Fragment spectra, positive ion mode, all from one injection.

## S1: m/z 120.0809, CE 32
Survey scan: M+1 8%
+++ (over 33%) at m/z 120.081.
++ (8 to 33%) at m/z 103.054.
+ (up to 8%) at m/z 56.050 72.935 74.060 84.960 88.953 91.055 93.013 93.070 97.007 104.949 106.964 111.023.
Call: The ion is C8H10N+. RT 6.4 min.
Fragment ions: 56.050: C3H6N+ (loss of C5H4) | 91.055: C7H7+ (loss of CH3N) | 93.070: C7H9+ (loss of HCN) | 103.054: C8H7+ (loss of NH3) | 120.081: C8H10N+ (precursor)

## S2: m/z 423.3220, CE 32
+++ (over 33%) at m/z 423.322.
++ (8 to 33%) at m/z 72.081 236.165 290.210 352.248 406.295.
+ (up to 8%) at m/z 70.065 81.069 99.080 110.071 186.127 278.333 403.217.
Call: The ion is C24H43N2O4+. RT 6.4 min.
Fragment ions: 70.065: C4H8N+ | 72.081: C4H10N+ | 81.069: C6H9+ | 99.080: C6H11O+ | 186.127: C13H16N+ | 236.165: C14H22NO2+ (loss of C10H21NO2) | 352.248: C20H34NO4+ (loss of C4H9N) | 406.295: C24H40NO4+ (loss of NH3) | 423.322: C24H43N2O4+ (precursor)

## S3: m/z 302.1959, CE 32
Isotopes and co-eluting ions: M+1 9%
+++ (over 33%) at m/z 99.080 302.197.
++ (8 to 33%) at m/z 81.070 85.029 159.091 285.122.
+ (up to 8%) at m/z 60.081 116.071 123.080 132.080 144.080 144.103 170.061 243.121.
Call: Fragments are those of a acylcarnitine. Mass fits CAR 8:1;O, C15H27NO5, as [M+H]+. The places of the oxygens and of any double bond are not determined. RT 6.4 min.
Fragment ions: 60.081: C3H10N+ | 81.070: C6H9+ | 85.029: C4H5O2+ | 99.080: C6H11O+ | 116.071: C5H10NO2+ (loss of C10H18O3) | 123.080: C8H11O+ (loss of C7H17NO4) | 132.080: C9H10N+ (loss of C6H18O5) | 144.103: C7H14NO2+ (loss of C8H14O3) | 302.197: C15H28NO5+ (precursor)

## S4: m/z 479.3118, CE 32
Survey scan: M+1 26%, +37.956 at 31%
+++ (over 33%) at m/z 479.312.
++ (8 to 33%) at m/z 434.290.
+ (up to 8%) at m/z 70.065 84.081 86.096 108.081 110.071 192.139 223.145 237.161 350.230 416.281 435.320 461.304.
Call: The ion is C26H43N2O6+. RT 6.5 min.
Fragment ions: 70.065: C4H8N+ | 84.081: C5H10N+ | 86.096: C5H12N+ | 108.081: C7H10N+ | 192.139: C12H18NO+ | 223.145: C12H19N2O2+ | 237.161: C13H21N2O2+ | 416.281: C25H38NO4+ (loss of CH5NO2) | 434.290: C25H40NO5+ (loss of CH3NO) | 479.312: C26H43N2O6+ (precursor)

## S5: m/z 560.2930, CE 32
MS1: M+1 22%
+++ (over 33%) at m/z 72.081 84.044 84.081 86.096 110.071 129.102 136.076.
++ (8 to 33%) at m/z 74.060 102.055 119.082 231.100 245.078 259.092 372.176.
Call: C24H42N5O10+; most likely C24H41N5O10 as [M+H]+. No structure assigned. RT 6.5 min.
Fragment ions: 72.081: C4H10N+ | 74.060: C3H8NO+ | 84.044: C4H6NO+ | 84.081: C5H10N+ | 86.096: C5H12N+ | 102.055: C4H8NO2+ | 110.071: C5H8N3+ | 119.082: C4H11N2O2+ | 129.102: C6H13N2O+ | 136.076: C8H10NO+ | 231.100: C12H13N3O2+• | 245.078: C9H13N2O6+ | 259.092: C8H13N5O5+• | 372.176: C16H26N3O7+ (loss of C8H16N2O3)

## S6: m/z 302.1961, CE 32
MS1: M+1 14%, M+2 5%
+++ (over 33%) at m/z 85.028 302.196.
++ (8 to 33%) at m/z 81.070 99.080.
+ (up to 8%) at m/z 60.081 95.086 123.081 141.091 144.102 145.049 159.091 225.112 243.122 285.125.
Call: Lipid: CAR 8:1;O (C15H27NO5, [M+H]+). The places of the oxygens and of any double bond are not determined. RT 6.6 min.
Fragment ions: 60.081: C3H10N+ | 81.070: C6H9+ | 85.028: C4H5O2+ | 95.086: C7H11+ | 99.080: C6H11O+ | 123.081: C8H11O+ (loss of C7H17NO4) | 141.091: C8H13O2+ (loss of C7H15NO3) | 144.102: C7H14NO2+ (loss of C8H14O3) | 145.049: C6H9O4+ (loss of C9H19NO) | 225.112: C12H17O4+ (loss of C3H11NO) | 243.122: C12H19O5+ (loss of C3H9N) | 302.196: C15H28NO5+ (precursor)

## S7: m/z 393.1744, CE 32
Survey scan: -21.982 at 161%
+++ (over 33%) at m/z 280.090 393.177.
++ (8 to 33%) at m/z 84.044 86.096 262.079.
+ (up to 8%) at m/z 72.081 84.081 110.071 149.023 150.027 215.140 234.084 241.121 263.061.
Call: C16H26N4NaO6+; most likely C16H26N4O6 as [M+Na]+. No structure assigned. RT 6.6 min.
Candidates for C16H26N4O6 [M+Na]+, with the chance of each: CCC(C)C(NC(=O)C(CCC(N)=O)NC(=O)C1CCC(=O)N1)C(=O)O (in silico): 0.07 | CC(C)CC(NC(=O)C(CCC(N)=O)NC(=O)C1CCC(=O)N1)C(=O)O (in silico): 0.03 | none of these: 0.90
Fragment ions: 72.081: C4H10N+ | 84.044: C4H6NO+ | 84.081: C5H10N+ | 86.096: C5H12N+ | 110.071: C5H8N3+ | 149.023: C8H5O3+ | 215.140: C13H20NaO+ (loss of C3H6N4O5) | 234.084: C9H13N3NaO3+ (loss of C7H13NO3) | 280.090: C10H15N3NaO5+ (loss of C6H11NO) | 393.177: C16H26N4NaO6+ (precursor)

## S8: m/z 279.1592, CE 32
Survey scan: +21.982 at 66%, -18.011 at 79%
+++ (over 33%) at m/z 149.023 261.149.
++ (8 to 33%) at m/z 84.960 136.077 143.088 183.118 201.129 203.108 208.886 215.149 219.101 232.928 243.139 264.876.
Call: The ion is C16H23O4+. RT 6.7 min.
Candidates for C16H22O4 [M+H]+, with the chance of each: Octyl hydrogen phthalate, CCCCCCCCOC(=O)c1ccccc1C(=O)O: 0.13 | Diisobutyl phthalate, CC(C)COC(=O)c1ccccc1C(=O)OCC(C)C: 0.05 | MEHP, CCCCC(CC)COC(=O)c1ccccc1C(=O)O: 0.04 | Dibutyl phthalate, CCCCOC(=O)c1ccccc1C(=O)OCCCC: 0.04 | none of these: 0.74
Fragment ions: 149.023: C8H5O3+ (loss of C8H18O) | 183.118: C14H15+ (loss of C2H8O4) | 219.101: C13H15O3+ (loss of C3H8O) | 261.149: C16H21O3+ (loss of H2O)

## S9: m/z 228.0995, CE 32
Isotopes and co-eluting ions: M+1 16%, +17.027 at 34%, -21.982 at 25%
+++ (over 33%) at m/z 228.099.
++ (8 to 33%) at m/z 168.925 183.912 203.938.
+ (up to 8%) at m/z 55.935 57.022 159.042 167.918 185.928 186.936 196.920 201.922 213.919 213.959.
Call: No confident match or formula. RT 6.7 min.

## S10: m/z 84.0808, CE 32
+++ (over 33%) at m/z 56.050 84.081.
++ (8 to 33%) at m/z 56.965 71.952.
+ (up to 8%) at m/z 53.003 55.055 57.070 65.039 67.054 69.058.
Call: The ion is C5H10N+. May be an in-source fragment. RT 6.7 min.
Fragment ions: 55.055: C4H7+ (loss of CH3N) | 56.050: C3H6N+ (loss of C2H4) | 67.054: C5H7+ (loss of NH3) | 84.081: C5H10N+ (precursor)

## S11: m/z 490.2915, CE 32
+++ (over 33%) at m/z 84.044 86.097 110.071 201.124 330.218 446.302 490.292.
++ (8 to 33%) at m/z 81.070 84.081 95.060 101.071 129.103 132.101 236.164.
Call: The ion is C26H40N3O6+. May be an in-source fragment. RT 6.7 min.
Fragment ions: 81.070: C6H9+ | 84.044: C4H6NO+ | 84.081: C5H10N+ | 86.097: C5H12N+ | 95.060: C5H7N2+ | 101.071: C4H9N2O+ | 110.071: C5H8N3+ | 129.103: C6H13N2O+ | 132.101: C6H14NO2+ | 201.124: C9H17N2O3+ | 236.164: C14H22NO2+ | 330.218: C19H28N3O2+ (loss of C7H12O4) | 446.302: C25H40N3O4+ (loss of CO2) | 490.292: C26H40N3O6+ (precursor)

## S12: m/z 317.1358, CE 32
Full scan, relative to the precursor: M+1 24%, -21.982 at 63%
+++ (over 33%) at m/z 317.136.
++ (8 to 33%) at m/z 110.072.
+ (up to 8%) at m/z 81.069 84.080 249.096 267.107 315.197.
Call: Unknown. RT 6.8 min.

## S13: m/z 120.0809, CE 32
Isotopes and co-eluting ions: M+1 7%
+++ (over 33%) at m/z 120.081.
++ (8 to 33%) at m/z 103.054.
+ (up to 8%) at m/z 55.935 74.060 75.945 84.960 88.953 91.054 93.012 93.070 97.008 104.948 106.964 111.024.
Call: The ion is C8H10N+. Likely class: Organonitrogen compounds. May be an in-source fragment. RT 6.8 min.
Fragment ions: 91.054: C7H7+ (loss of CH3N) | 93.070: C7H9+ (loss of HCN) | 103.054: C8H7+ (loss of NH3) | 120.081: C8H10N+ (precursor)

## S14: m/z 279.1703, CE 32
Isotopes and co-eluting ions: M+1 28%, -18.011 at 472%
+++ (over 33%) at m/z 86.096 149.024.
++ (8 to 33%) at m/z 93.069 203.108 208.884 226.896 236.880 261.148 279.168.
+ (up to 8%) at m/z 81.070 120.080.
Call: C15H23N2O3+; most likely C15H22N2O3 as [M+H]+. No structure assigned. RT 6.8 min.
Candidates for C15H22N2O3 [M+H]+, with the chance of each: H-Ile-Phe, CCC(C)C(N)C(=O)NC(Cc1ccccc1)C(=O)O: 0.17 | H-Leu-Phe-OH, CC(C)CC(N)C(=O)NC(Cc1ccccc1)C(=O)O: 0.06 | none of these: 0.77
Fragment ions: 81.070: C6H9+ (loss of C9H14N2O3) | 86.096: C5H12N+ (loss of C10H11NO3) | 93.069: C7H9+ (loss of C8H14N2O3) | 120.080: C8H10N+ (loss of C7H13NO3) | 149.024: C8H5O3+ (loss of C7H18N2) | 203.108: C13H15O2+ (loss of C2H8N2O) | 279.168: C15H23N2O3+ (precursor)

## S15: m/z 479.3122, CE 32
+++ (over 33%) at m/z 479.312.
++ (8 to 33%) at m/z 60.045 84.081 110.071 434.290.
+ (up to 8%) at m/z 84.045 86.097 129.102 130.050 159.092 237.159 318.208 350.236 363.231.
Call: The ion is C26H43N2O6+. RT 6.8 min.
Fragment ions: 60.045: C2H6NO+ | 84.045: C4H6NO+ | 84.081: C5H10N+ | 86.097: C5H12N+ | 129.102: C6H13N2O+ | 130.050: C5H8NO3+ | 159.092: C10H11N2+ | 237.159: C13H21N2O2+ | 318.208: C19H28NO3+ (loss of C7H15NO3) | 350.236: C23H30N2O+• | 434.290: C25H40NO5+ (loss of CH3NO) | 479.312: C26H43N2O6+ (precursor)

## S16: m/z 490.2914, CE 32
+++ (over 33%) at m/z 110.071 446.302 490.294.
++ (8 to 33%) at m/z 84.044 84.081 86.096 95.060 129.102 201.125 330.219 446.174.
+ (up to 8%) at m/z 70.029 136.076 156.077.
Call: The ion is C26H40N3O6+. May be an in-source fragment. RT 6.9 min.
Fragment ions: 70.029: C3H4NO+ | 84.044: C4H6NO+ | 84.081: C5H10N+ | 86.096: C5H12N+ | 95.060: C5H7N2+ | 110.071: C5H8N3+ | 129.102: C6H13N2O+ | 136.076: C8H10NO+ | 156.077: C6H10N3O2+ | 330.219: C19H28N3O2+ (loss of C7H12O4) | 446.302: C25H40N3O4+ (loss of CO2) | 490.294: C26H40N3O6+ (precursor)

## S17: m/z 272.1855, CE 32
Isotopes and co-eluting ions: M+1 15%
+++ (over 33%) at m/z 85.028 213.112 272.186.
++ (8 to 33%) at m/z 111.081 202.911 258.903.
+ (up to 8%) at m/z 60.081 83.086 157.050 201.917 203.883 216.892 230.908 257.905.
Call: Lipid: CAR 7:1 (C14H25NO4, [M+H]+). RT 6.9 min.
Fragment ions: 60.081: C3H10N+ | 83.086: C6H11+ (loss of C8H15NO4) | 85.028: C4H5O2+ (loss of C10H21NO2) | 111.081: C7H11O+ (loss of C7H15NO3) | 157.050: C7H9O4+ (loss of C7H17N) | 213.112: C11H17O4+ (loss of C3H9N) | 272.186: C14H26NO4+ (precursor)

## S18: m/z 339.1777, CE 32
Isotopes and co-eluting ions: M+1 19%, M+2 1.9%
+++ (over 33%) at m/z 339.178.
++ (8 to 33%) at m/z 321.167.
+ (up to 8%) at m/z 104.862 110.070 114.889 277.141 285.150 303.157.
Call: The ion is C16H28NaO6+. RT 6.9 min.
Candidates for C16H28O6 [M+Na]+, with the chance of each: CC(O)CCCC(O)C=CC1C(O)CC(O)C1CCC(=O)O: 0.20 | 2,3,4,5-tetranor-thromboxane B1, CCCCCC(O)C=CC1OC(O)CC(O)C1CCC(=O)O: 0.09 | none of these: 0.71
Fragment ions: 277.141: C14H22NaO4+ (loss of C2H6O2) | 321.167: C16H26NaO5+ (loss of H2O) | 339.178: C16H28NaO6+ (precursor)

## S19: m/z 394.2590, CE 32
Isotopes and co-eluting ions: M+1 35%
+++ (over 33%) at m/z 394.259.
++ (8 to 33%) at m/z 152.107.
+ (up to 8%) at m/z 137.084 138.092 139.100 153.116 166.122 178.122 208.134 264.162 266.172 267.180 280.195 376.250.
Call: The ion is C22H36NO5+. RT 6.9 min.
Fragment ions: 138.092: C8H12NO+ | 152.107: C9H14NO+ | 178.122: C11H16NO+ | 376.250: C22H34NO4+ (loss of H2O) | 394.259: C22H36NO5+ (precursor)

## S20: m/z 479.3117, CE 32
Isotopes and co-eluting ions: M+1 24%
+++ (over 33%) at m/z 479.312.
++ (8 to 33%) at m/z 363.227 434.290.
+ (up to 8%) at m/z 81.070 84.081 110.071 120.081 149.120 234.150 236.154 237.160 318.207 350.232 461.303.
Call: The ion is C26H43N2O6+. Likely class: Carboxylic acids and derivatives. RT 6.9 min.
Fragment ions: 81.070: C6H9+ | 84.081: C5H10N+ | 120.081: C8H10N+ | 149.120: C10H15N+• | 234.150: C14H20NO2+ | 237.160: C13H21N2O2+ | 318.207: C19H28NO3+ (loss of C7H15NO3) | 350.232: C20H32NO4+ (loss of C6H11NO2) | 363.227: C20H31N2O4+ (loss of C6H12O2) | 434.290: C25H40NO5+ (loss of CH3NO) | 479.312: C26H43N2O6+ (precursor)

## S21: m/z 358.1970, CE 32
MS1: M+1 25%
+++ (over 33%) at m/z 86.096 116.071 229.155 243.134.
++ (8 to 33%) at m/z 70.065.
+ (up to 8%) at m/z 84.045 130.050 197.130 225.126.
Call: C16H28N3O6+; most likely C16H27N3O6 as [M+H]+. No structure assigned. RT 7.0 min.
Candidates for C16H27N3O6 [M+H]+, with the chance of each: CCC(C)C(NC(=O)C(CO)NC(C)=O)C(=O)N1CCCC1C(=O)O (in silico): 0.12 | none of these: 0.88
Fragment ions: 70.065: C4H8N+ | 86.096: C5H12N+ | 116.071: C5H10NO2+ | 229.155: C11H21N2O3+ (loss of C5H7NO3) | 243.134: C11H19N2O4+ (loss of C5H9NO2)

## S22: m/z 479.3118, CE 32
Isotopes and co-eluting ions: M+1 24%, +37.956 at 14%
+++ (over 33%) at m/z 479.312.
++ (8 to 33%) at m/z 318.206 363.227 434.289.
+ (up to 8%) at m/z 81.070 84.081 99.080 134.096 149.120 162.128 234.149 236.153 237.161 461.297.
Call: The ion is C26H43N2O6+. RT 7.0 min.
Fragment ions: 81.070: C6H9+ | 84.081: C5H10N+ | 99.080: C6H11O+ | 134.096: C9H12N+ | 149.120: C10H15N+• | 162.128: C11H16N+ | 234.149: C14H20NO2+ | 237.161: C13H21N2O2+ | 318.206: C19H28NO3+ (loss of C7H15NO3) | 363.227: C20H31N2O4+ (loss of C6H12O2) | 434.289: C25H40NO5+ (loss of CH3NO) | 479.312: C26H43N2O6+ (precursor)

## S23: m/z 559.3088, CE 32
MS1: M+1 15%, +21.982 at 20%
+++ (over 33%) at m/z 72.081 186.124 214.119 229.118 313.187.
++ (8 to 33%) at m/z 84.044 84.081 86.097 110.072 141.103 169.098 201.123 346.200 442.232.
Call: C24H43N6O9+; most likely C24H42N6O9 as [M+H]+. No structure assigned. Likely class: Carboxylic acids and derivatives. RT 7.0 min.
Candidates for C24H42N6O9 [M+H]+, with the chance of each: CC(C)C(NC(=O)C(CCC(=O)O)NC(=O)C(NC(=O)C(NC(=O)C(N)CC(N)=O)C(C)C)C(C)C)C(=O)O (in silico): 0.15 | none of these: 0.85
Fragment ions: 72.081: C4H10N+ | 84.044: C4H6NO+ | 84.081: C5H10N+ | 86.097: C5H12N+ | 110.072: C5H8N3+ | 141.103: C7H13N2O+ | 169.098: C8H13N2O2+ | 186.124: C8H16N3O2+ | 201.123: C9H17N2O3+ | 214.119: C9H16N3O3+ | 229.118: C10H17N2O4+ | 313.187: C14H25N4O4+

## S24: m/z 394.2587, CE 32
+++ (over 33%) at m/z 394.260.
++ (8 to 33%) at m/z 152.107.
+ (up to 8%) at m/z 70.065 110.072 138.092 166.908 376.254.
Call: The ion is C22H36NO5+. RT 7.0 min.
Fragment ions: 70.065: C4H8N+ | 138.092: C8H12NO+ | 152.107: C9H14NO+ | 394.260: C22H36NO5+ (precursor)

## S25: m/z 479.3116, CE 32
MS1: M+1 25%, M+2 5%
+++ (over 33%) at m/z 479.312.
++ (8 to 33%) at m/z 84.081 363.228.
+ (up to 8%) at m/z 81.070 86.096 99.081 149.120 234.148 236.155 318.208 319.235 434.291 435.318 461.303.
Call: The ion is C26H43N2O6+. RT 7.1 min.
Fragment ions: 81.070: C6H9+ | 84.081: C5H10N+ | 86.096: C5H12N+ | 99.081: C6H11O+ | 149.120: C10H15N+• | 234.148: C14H20NO2+ | 318.208: C19H28NO3+ (loss of C7H15NO3) | 363.228: C20H31N2O4+ (loss of C6H12O2) | 434.291: C25H40NO5+ (loss of CH3NO) | 461.303: C26H41N2O5+ (loss of H2O) | 479.312: C26H43N2O6+ (precursor)

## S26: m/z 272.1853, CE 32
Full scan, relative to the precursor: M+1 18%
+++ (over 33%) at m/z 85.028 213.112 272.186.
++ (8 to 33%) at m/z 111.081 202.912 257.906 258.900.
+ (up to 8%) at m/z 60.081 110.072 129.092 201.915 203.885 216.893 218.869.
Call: CAR 7:1, C14H25NO4, [M+H]+; acylcarnitine by its class-specific fragments. RT 7.1 min.
Fragment ions: 60.081: C3H10N+ | 85.028: C4H5O2+ (loss of C10H21NO2) | 111.081: C7H11O+ (loss of C7H15NO3) | 129.092: C7H13O2+ (loss of C7H13NO2) | 213.112: C11H17O4+ (loss of C3H9N) | 272.186: C14H26NO4+ (precursor)

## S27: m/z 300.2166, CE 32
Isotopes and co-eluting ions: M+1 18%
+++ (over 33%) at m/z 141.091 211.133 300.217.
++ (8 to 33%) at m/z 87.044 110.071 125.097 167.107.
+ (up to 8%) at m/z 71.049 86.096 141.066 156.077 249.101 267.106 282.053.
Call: The ion is C16H30NO4+. RT 7.1 min.
Fragment ions: 71.049: C4H7O+ | 86.096: C5H12N+ | 87.044: C4H7O2+ | 125.097: C8H13O+ (loss of C8H17NO3) | 141.091: C8H13O2+ (loss of C8H17NO2) | 167.107: C10H15O2+ (loss of C6H15NO2) | 211.133: C12H19O3+ (loss of C4H11NO) | 300.217: C16H30NO4+ (precursor)

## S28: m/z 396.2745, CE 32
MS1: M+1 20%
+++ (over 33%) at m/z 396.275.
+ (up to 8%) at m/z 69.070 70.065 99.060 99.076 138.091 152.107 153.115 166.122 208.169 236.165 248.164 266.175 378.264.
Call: The ion is C22H38NO5+. RT 7.1 min.
Fragment ions: 69.070: C5H9+ | 70.065: C4H8N+ | 138.091: C8H12NO+ | 152.107: C9H14NO+ | 166.122: C10H16NO+ | 208.169: C13H22NO+ (loss of C9H16O4) | 236.165: C14H22NO2+ (loss of C8H16O3) | 248.164: C15H22NO2+ (loss of C7H16O3) | 266.175: C15H24NO3+ (loss of C7H14O2) | 378.264: C22H36NO4+ (loss of H2O) | 396.275: C22H38NO5+ (precursor)

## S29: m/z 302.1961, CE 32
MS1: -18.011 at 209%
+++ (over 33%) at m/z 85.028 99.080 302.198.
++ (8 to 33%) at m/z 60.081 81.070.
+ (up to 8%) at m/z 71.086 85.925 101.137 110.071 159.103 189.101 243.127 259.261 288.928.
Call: acylcarnitine; CAR 8:1;O; C15H27NO5; [M+H]+. RT 7.1 min.
Fragment ions: 60.081: C3H10N+ | 71.086: C5H11+ | 81.070: C6H9+ | 85.028: C4H5O2+ | 99.080: C6H11O+ | 302.198: C15H28NO5+ (precursor)

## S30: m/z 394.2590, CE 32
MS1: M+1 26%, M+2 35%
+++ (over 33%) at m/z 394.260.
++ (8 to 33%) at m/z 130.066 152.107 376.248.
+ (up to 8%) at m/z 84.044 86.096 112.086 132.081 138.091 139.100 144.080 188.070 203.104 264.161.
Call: The ion is C22H36NO5+. RT 7.1 min.
Fragment ions: 84.044: C4H6NO+ | 86.096: C5H12N+ | 130.066: C9H8N+ | 132.081: C9H10N+ | 138.091: C8H12NO+ | 144.080: C10H10N+ | 152.107: C9H14NO+ | 188.070: C11H10NO2+ | 376.248: C22H34NO4+ (loss of H2O) | 394.260: C22H36NO5+ (precursor)

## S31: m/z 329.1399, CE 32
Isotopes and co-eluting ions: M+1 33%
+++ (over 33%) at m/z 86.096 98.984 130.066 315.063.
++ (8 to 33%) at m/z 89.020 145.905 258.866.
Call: Unassigned. RT 7.2 min.

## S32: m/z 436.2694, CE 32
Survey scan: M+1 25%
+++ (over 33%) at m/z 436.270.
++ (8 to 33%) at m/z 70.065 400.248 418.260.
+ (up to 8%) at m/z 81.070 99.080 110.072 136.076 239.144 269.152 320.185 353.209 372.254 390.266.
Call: The ion is C24H38NO6+. RT 7.2 min.
Fragment ions: 70.065: C4H8N+ | 81.070: C6H9+ | 99.080: C6H11O+ | 136.076: C8H10NO+ | 239.144: C17H19O+ (loss of C7H19NO5) | 372.254: C23H34NO3+ (loss of CH2O2 + H2O) | 400.248: C24H34NO4+ (loss of 2 H2O) | 418.260: C24H36NO5+ (loss of H2O) | 436.270: C24H38NO6+ (precursor)

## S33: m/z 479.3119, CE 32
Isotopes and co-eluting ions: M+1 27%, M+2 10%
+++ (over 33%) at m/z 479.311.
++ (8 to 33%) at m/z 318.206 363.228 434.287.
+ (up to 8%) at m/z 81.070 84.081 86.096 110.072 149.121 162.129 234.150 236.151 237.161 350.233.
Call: The ion is C26H43N2O6+. RT 7.2 min.
Fragment ions: 81.070: C6H9+ | 84.081: C5H10N+ | 86.096: C5H12N+ | 149.121: C10H15N+• | 318.206: C19H28NO3+ (loss of C7H15NO3) | 350.233: C20H32NO4+ (loss of C6H11NO2) | 363.228: C20H31N2O4+ (loss of C6H12O2) | 479.311: C26H43N2O6+ (precursor)

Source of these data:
Instrument: Thermo Q Exactive HF-X Orbitrap
Run type: pooled QC
Sample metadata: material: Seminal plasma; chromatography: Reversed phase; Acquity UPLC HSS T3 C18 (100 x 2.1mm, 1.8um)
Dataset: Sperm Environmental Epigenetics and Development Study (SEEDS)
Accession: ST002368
